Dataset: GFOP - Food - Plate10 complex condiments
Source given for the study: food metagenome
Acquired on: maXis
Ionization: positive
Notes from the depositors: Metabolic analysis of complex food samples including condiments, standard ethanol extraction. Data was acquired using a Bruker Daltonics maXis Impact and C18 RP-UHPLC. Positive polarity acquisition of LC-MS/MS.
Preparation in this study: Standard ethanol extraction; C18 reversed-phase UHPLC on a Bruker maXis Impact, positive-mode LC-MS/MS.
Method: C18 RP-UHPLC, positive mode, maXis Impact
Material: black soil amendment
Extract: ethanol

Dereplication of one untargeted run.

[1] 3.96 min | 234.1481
144.0798 5 C10H10N+
145.0874 21
157.0886 14 C11H11N+•
158.0982 4
159.1032 4
172.0748 49 C11H10NO+
173.0821 47
174.0878 6
186.0909 26 C12H12NO+
187.0981 4
188.1059 14 C12H14NO+
201.1143 100 C13H15NO+•
202.1168 9
214.1585 4
216.0652 5
216.1368 12 C14H18NO+
216.1732 6
232.1671 9
234.1470 6 C14H20NO2+ (precursor)
-> The ion is C14H20NO2+. Estimated probability 1.00.

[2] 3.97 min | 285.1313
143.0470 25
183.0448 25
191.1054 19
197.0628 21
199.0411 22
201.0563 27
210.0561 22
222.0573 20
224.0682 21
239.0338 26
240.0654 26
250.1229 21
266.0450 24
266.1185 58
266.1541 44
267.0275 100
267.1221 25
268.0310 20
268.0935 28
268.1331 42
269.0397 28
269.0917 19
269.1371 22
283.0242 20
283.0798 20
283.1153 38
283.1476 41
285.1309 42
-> No annotation.

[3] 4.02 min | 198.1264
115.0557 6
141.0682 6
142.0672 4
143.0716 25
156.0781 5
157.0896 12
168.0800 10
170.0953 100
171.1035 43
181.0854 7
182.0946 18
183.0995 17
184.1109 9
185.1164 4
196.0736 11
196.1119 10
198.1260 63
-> No annotation.

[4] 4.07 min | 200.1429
143.0722 32 C10H9N+•
157.0878 14 C11H11N+•
158.0943 4
170.0956 100 C12H12N+
171.1028 46
172.1088 7
198.1270 5
200.1427 83 C14H18N+ (precursor)
-> Likely formula C14H17N ([M+H]+, ion C14H18N+). Estimated probability 0.97.

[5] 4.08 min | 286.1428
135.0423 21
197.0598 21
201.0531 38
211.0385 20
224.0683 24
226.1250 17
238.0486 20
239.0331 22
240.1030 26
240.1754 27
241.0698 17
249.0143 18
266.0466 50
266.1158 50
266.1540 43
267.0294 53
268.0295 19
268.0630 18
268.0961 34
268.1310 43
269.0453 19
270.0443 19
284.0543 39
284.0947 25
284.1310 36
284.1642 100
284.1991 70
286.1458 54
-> Unassigned.
